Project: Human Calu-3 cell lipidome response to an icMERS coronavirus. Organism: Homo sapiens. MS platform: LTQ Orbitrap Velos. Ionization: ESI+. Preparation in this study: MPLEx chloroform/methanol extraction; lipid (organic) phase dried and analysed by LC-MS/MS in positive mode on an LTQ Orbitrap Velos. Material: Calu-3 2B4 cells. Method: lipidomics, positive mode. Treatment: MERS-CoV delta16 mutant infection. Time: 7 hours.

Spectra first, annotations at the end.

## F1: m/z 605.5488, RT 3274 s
93.0697	4	C7H9+
95.0854	30	C7H11+
97.1010	15	C7H13+
107.0855	4	C8H11+
109.1011	22	C8H13+
111.1168	9	C8H15+
121.1012	13	C9H13+
123.1169	11	C9H15+
125.1324	2	C9H17+
135.1170	13	C10H15+
137.1326	6	C10H17+
149.1326	7	C11H17+
151.1481	4	C11H19+
153.1274	2	C10H17O+
163.1483	3	C12H19+
165.1638	3	C12H21+
247.2424	8	C18H31+
249.2577	2	C18H33+
265.2528	19	C18H33O+
267.2685	7	C18H35O+
341.3047	2	C21H41O3+
605.5508	100	precursor
## F2: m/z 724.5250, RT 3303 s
91.0540	35	C7H7+
93.0697	44	C7H9+
95.0854	51	C7H11+
97.0647	13	C6H9O+
105.0698	26	C8H9+
107.0855	35	C8H11+
109.1012	26	C8H13+
117.0699	12	C9H9+
119.0856	35	C9H11+
121.1013	39	C9H13+
129.0547	40	C6H9O3+
131.0856	21	C10H11+
133.1013	35	C10H13+
135.1170	21	C10H15+
145.1014	17	C11H13+
147.1170	21	C11H15+
159.1171	13	C12H15+
161.1327	15	C12H17+
203.1796	17	C15H23+
266.2845	100	C18H36N+
361.2742	69	C23H37O3+
364.2614	43	C18H39NO4P+
## F3: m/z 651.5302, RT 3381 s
91.0540	67	C7H7+
93.0697	45	C7H9+
95.0854	75	C7H11+
97.1011	25	C7H13+
105.0699	47	C8H9+
107.0855	26	C8H11+
109.1012	52	C8H13+
117.0700	44	C9H9+
119.0856	47	C9H11+
121.1013	18	C9H13+
123.1169	25	C9H15+
129.0700	23	C10H9+
131.0857	62	C10H11+
133.1014	31	C10H13+
143.0858	22	C11H11+
145.1014	39	C11H13+
147.1171	17	C11H15+
157.1015	16	C12H13+
159.1172	27	C12H15+
201.1641	15	C15H21+
341.3053	16	C21H41O3+
651.5347	100	precursor
## F4: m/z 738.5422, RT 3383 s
91.0540	15	C7H7+
93.0697	13	C7H9+
95.0854	15	C7H11+
105.0699	15	C8H9+
107.0855	12	C8H11+
117.0700	8	C9H9+
119.0856	21	C9H11+
121.1013	14	C9H13+
129.0548	18	C6H9O3+
131.0857	11	C10H11+
133.1014	17	C10H13+
147.1171	9	C11H15+
157.1014	9	C12H13+
171.1171	8	C13H15+
203.1797	25	C15H23+
269.2270	11	C20H29+
280.3003	41	C19H38N+
281.3035	9
361.2743	100	C23H37O3+
362.2776	32
378.2774	51	C19H41NO4P+
379.2808	14
## F5: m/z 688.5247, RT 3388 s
95.0854	3
97.1010	3
109.1011	2
111.1168	1
121.1013	3
123.1168	1
135.1170	4
149.1327	2
163.1485	1
233.2267	2
251.2372	3
252.2688	2
266.2845	7	C18H36N+
299.2589	1
311.2585	6	C19H35O3+
313.2740	1
325.2738	100	C20H37O3+
339.2897	34	C21H39O3+
350.2457	5	C17H37NO4P+
364.2614	16	C18H39NO4P+
## F6: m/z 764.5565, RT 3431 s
91.0540	2
93.0697	2
95.0854	2
105.0699	2
107.0855	2
109.1012	2
119.0856	3
121.1014	2
131.0858	2
133.1014	2
135.1171	2
145.1015	1
147.1171	2
184.0735	9	C5H15NO4P+
185.0772	2
186.0780	2
203.1797	2
280.3004	4	C19H38N+
361.2744	15	C23H37O3+
378.2776	18	C19H41NO4P+
387.2898	100	C25H39O3+
404.2928	5	C21H43NO4P+
## F7: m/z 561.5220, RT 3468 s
91.0542	3
93.0697	24	C7H9+
95.0854	44	C7H11+
97.0647	23	C6H9O+
97.1011	20	C7H13+
107.0855	22	C8H11+
109.1011	28	C8H13+
111.0805	4
111.1168	9	C8H15+
119.0857	3
121.1013	36	C9H13+
123.1171	11	C9H15+
135.1170	30	C10H15+
137.1326	4
149.1327	14	C11H17+
163.1480	4	C12H19+
165.1640	3
247.2427	4
265.2525	5	C18H33O+
279.2686	100	C19H35O+
543.5139	7	C37H67O2+ loss of H2O
561.5269	14	precursor
## F8: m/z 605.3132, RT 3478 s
147.1171	4
159.0807	10	C11H11O+
193.0417	8
197.1328	4
213.1643	12	C16H21+
215.1434	27	C15H19O+
223.0522	28	C11H12O3P+
225.0679	4
241.0630	8
243.1748	10	C17H23O+
271.2062	54	C19H27O+
279.1146	100	C15H20O3P+
280.1177	4
297.1253	14
335.1776	36	C19H28O3P+
343.0863	11
361.0971	8
399.1491	3
417.1596	4
437.1282	4
493.1911	7
605.3162	39	precursor
## F9: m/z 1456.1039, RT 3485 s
90.0421	2
95.0853	5	C7H11+
107.0852	3
109.1008	4
135.1161	5	C10H15+
154.9052	2
184.0732	11	C5H15NO4P+
185.0759	2
192.2290	2
207.0404	2
234.2502	2
258.7895	2
258.9192	2
292.2992	5	C20H38N+
339.2895	100	C21H39O3+
340.2946	2
390.2763	21	C20H41NO4P+
434.6944	2
858.2237	3
905.1246	2
1329.2384	3
1363.5234	3
## F10: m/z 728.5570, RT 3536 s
266.3226	1
337.3247	24
339.3526	7
364.3140	51
365.3554	16
390.3583	33	C22H48NO4+
392.3286	100	C21H47NO3P+
392.9664	3
587.6088	4
710.6639	22
## F11: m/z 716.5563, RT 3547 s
95.0854	3
97.1011	2
109.1012	3
111.1169	1
121.1013	3
123.1168	1
135.1171	3
149.1329	2
163.1485	1
184.0736	3
247.2425	2
265.2531	3
266.2845	2
280.3003	6	C19H38N+
313.2741	2
325.2742	7	C20H37O3+
327.2904	1
339.2899	100	C21H39O3+
353.3054	37	C22H41O3+
364.2615	6	C18H39NO4P+
367.3212	3
378.2775	15	C19H41NO4P+
## F12: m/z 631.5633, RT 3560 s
93.0697	25	C7H9+
95.0854	100	C7H11+
97.1010	51	C7H13+
107.0854	28	C8H11+
109.1011	66	C8H13+
111.0805	5	C7H11O+
111.1168	23	C8H15+
121.1013	63	C9H13+
123.1169	29	C9H15+
135.1170	54	C10H15+
137.1326	11	C10H17+
149.1327	28	C11H17+
151.1483	6	C11H19+
153.1277	4	C10H17O+
163.1485	10	C12H19+
165.1637	5	C12H21+
247.2423	7	C18H31+
264.2693	8
265.2535	12	C18H33O+
275.2733	5	C20H35+
293.2836	10	C20H37O+
631.5656	24	precursor
## F13: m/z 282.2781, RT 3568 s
95.0854	14	C7H11+
97.0647	7	C6H9O+
97.1011	22	C7H13+
100.0756	11	C5H10NO+
109.1012	12	C8H13+
111.0805	9	C7H11O+
111.1169	17	C8H15+
114.0914	17	C6H12NO+
121.1013	13	C9H13+
123.1169	8	C9H15+
125.0963	9	C8H13O+
128.1071	13	C7H14NO+
135.1170	20	C10H15+
139.1120	9	C9H15O+
142.1229	10	C8H16NO+
149.1328	18	C11H17+
156.1385	7	C9H18NO+
163.1484	12
177.1640	8
247.2425	46	C18H31+ loss of H2O + NH3
265.2530	36	C18H33O+ loss of NH3
282.2795	100	precursor
## F14: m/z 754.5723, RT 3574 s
93.0697	3
95.0854	6	C7H11+
105.0700	1
107.0855	3
109.1012	4
119.0855	2
121.1013	3
123.1168	2
133.1014	2
135.1171	2
149.1328	2
159.1170	1
163.1484	2
173.1328	1
266.2848	2
289.2528	1
294.3158	9	C20H40N+
312.3265	1
363.2898	100	C23H39O3+
364.2610	3
391.3211	20	C25H43O3+
392.2928	18	C20H43NO4P+
## F15: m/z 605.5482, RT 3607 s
93.0697	6	C7H9+
95.0854	46	C7H11+
97.1010	24	C7H13+
107.0854	7	C8H11+
109.1011	33	C8H13+
111.1167	16	C8H15+
121.1012	21	C9H13+
123.1169	17	C9H15+
125.1325	2	C9H17+
135.1169	22	C10H15+
137.1326	8	C10H17+
149.1327	11	C11H17+
151.1483	6	C11H19+
153.1278	3	C10H17O+
163.1482	5	C12H19+
165.1640	4	C12H21+
247.2424	9	C18H31+
264.2693	6
265.2530	22	C18H33O+
267.2688	7	C18H35O+
279.1151	3
605.5510	100	precursor
## F16: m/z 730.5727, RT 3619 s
95.0854	3
97.1011	3
109.1012	3
111.1168	2
121.1013	2
123.1169	2
135.1170	3
149.1328	2
163.1485	1
184.0735	2
266.2845	7	C18H36N+
275.2738	2
293.2844	4
294.3160	2
313.2741	5	C19H37O3+
339.2899	29	C21H39O3+
364.2618	15	C18H39NO4P+
367.3210	100	C23H43O3+
392.2929	5	C20H43NO4P+
## F17: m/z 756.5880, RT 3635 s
93.0698	6	C7H9+
95.0855	20	C7H11+
97.0648	3
97.1011	14	C7H13+
107.0855	5	C8H11+
109.1012	14	C8H13+
111.1169	7	C8H15+
121.1014	13	C9H13+
123.1170	6	C9H15+
135.1171	12	C10H15+
137.1328	3
149.1328	8	C11H17+
163.1485	3
184.0737	4
275.2735	4
292.3003	30	C20H38N+
293.2840	6	C20H37O+
320.3318	7	C22H42N+
339.2900	24	C21H39O3+
367.3212	100	C23H43O3+
390.2776	17	C20H41NO4P+
418.3090	3
## F18: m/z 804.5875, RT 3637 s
91.0540	6	C7H7+
93.0697	6	C7H9+
95.0855	4	C7H11+
107.0856	4	C8H11+
109.1012	2
117.0699	4
119.0856	6	C9H11+
121.1014	4	C9H13+
131.0857	6	C10H11+
133.1014	5	C10H13+
143.0858	2
145.1015	4
147.1171	3
159.1171	3
161.1328	2
184.0735	64	C5H15NO4P+
185.0772	12
186.0778	3
322.3472	15	C22H44N+
385.2742	100	C25H37O3+
420.3243	26	C22H47NO4P+
605.5507	2
## F19: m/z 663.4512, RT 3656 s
383.1406	1	C22H24O4P+
439.2037	18	C26H32O4P+
495.2662	100	C30H40O4P+
551.3288	57	C34H48O4P+
607.3914	15	C38H56O4P+ loss of C4H8
663.4554	2	precursor
## F20: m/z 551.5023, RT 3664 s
95.0855	31	C7H11+
97.1011	10	C7H13+
99.0806	1
109.1012	23	C8H13+
111.1169	4	C8H15+
123.1170	14	C9H15+
125.1327	2	C9H17+
137.1327	8	C10H17+
139.1484	1
151.1485	3	C11H19+
165.1641	2	C12H21+
179.1796	1
211.2054	1
221.2270	5	C16H29+
239.2374	23	C16H31O+
383.1421	1
439.2036	3
495.2664	7
551.5038	100	precursor
## F21: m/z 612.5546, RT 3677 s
95.0850	7	C7H11+
109.1011	5	C8H13+
221.0851	7
264.2687	79	C18H34N+
265.2508	6
266.2825	6
283.2635	17	C18H35O2+
284.2953	8	C18H38NO+
285.0074	8
287.0092	5
313.2737	100	C19H37O3+
324.3624	6	C22H46N+
339.2895	90	C21H39O3+
352.3951	6	C24H50N+
355.0691	15
356.0723	13
357.0684	33
398.3992	13	C25H52NO2+
402.9819	5
576.5638	5
577.5189	50	C37H69O4+ loss of H2O + NH3
594.5795	32
## F22: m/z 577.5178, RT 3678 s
93.0698	5	C7H9+
95.0855	58	C7H11+
97.1011	26	C7H13+
107.0856	7	C8H11+
109.1012	43	C8H13+
111.1169	13	C8H15+
121.1014	20	C9H13+
123.1170	21	C9H15+
125.1327	3	C9H17+
135.1171	20	C10H15+
137.1327	10	C10H17+
149.1328	11	C11H17+
151.1485	7	C11H19+
163.1485	5	C12H19+
165.1641	6	C12H21+
177.1640	2	C13H21+
221.2268	3	C16H29+
239.2374	16	C16H31O+
247.2425	10	C18H31+
265.2531	23	C18H33O+
313.2745	2	C19H37O3+
577.5195	100	precursor
## F23: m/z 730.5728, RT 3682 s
95.0854	3
97.1011	2
109.1012	2
111.1169	1
121.1013	3
123.1168	1
135.1170	3
149.1327	2
247.2424	2
265.2530	3
266.2849	1
294.3160	8	C20H40N+
311.2589	2
339.2899	100	C21H39O3+
364.2616	3
367.3211	19	C23H43O3+
392.2929	16	C20H43NO4P+
## F24: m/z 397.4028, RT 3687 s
95.0854	21	C7H11+
97.1011	29	C7H13+
103.0753	48	C5H11O2+
107.0855	12	C8H11+
109.1011	19	C8H13+
117.0911	23	C6H13O2+
121.1013	21	C9H13+
125.0962	19	C8H13O+
135.1170	28	C10H15+
139.1120	24	C9H15O+
149.1327	25	C11H17+
153.1276	19	C10H17O+
163.1484	18	C12H19+
167.1433	14	C11H19O+
187.1693	14	C11H23O2+
201.1852	16	C12H25O2+
215.2004	14	C13H27O2+
229.2165	14	C14H29O2+
243.2321	14	C15H31O2+
257.2483	14	C16H33O2+
271.2635	13	C17H35O2+
397.4040	100	precursor
## F25: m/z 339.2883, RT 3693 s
93.0697	5	C7H9+
95.0854	17	C7H11+
97.0648	2	C6H9O+
97.1011	13	C7H13+
107.0854	6	C8H11+
109.1011	12	C8H13+
111.0804	3	C7H11O+
111.1169	6	C8H15+
121.1013	15	C9H13+
123.1168	4	C9H15+
125.0961	3	C8H13O+
135.1170	14	C10H15+
139.1120	4	C9H15O+
149.1327	8	C11H17+
151.1485	2	C11H19+
153.1275	2	C10H17O+
163.1484	4	C12H19+
165.1639	2	C12H21+
177.1639	2	C13H21+
247.2423	6	C18H31+ loss of C3H8O3
265.2530	7	C18H33O+ loss of C3H6O2
339.2898	100	precursor

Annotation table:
F1 (605.5488): Ion formula C39H73O4+; adduct and structure open.
F2 (724.5250): Ion formula C41H75NO7P+; adduct and structure open.
F3 (651.5302): Ion C43H71O4+, likely [M+H-H2O]+ of C43H72O5; structure open. Likely class: Glycerolipids.
F4 (738.5422): Ion formula C42H77NO7P+; adduct and structure open.
F5 (688.5247): Ion C38H75NO7P+, likely [M+H]+ of C38H74NO7P; structure open.
F6 (764.5565): Ion formula C44H79NO7P+; adduct and structure open.
F7 (561.5220): Best ion formula, uncertain: C37H69O3+.
F8 (605.3132): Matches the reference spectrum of Bis (2,4-di-tert-butylphenyl) pentaerythritol diphosphite. Formula C33H50O6P2, ion [M+H]+, structure c1(C(C)(C)C)ccc(OP2OCC3(CO2)COP(Oc2ccc(C(C)(C)C)cc2C(C)(C)C)OC3)c(C(C)(C)C)c1.
F9 (1456.1039): [2M+H]+ of PE O-36:3, C41H78NO7P. This ion alone may not settle the call.
F10 (728.5570): Ion formula C41H79NO7P+; adduct and structure open.
F11 (716.5563): Ion C40H79NO7P+, likely [M+H]+ of C40H78NO7P; structure open. Likely class: Glycerophospholipids.
F12 (631.5633): Ion formula C41H75O4+; adduct and structure open.
F13 (282.2781): FA 18:1 amide, C18H35NO, [M+H]+ (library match).
F14 (754.5723): Ion formula C43H81NO7P+; adduct and structure open.
F15 (605.5482): Ion C39H73O4+, likely [M+H-H2O]+ of C39H74O5; structure open.
F16 (730.5727): Ion formula C41H81NO7P+; adduct and structure open. Likely class: Glycerophospholipids.
F17 (756.5880): Ion formula C43H83NO7P+; adduct and structure open.
F18 (804.5875): Ion formula C47H83NO7P+; adduct and structure open.
F19 (663.4512): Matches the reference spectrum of Tris(2,4-di-tert-butylphenyl)phosphate. Formula C42H63O4P, ion [M+H]+, structure CC(C)(C)c1ccc(OP(=O)(Oc2ccc(C(C)(C)C)cc2C(C)(C)C)Oc2ccc(C(C)(C)C)cc2C(C)(C)C)c(C(C)(C)C)c1.
F20 (551.5023): Ion formula C35H67O4+; adduct and structure open. Likely class: Glycerolipids.
F21 (612.5546): Ion formula C37H74NO5+; adduct and structure open. Likely class: Glycerolipids.
F22 (577.5178): Ion formula C37H69O4+; adduct and structure open.
F23 (730.5728): Ion formula C41H81NO7P+; adduct and structure open.
F24 (397.4028): Best ion formula, uncertain: C26H53O2+.
F25 (339.2883): Ion formula C21H39O3+; adduct and structure open.
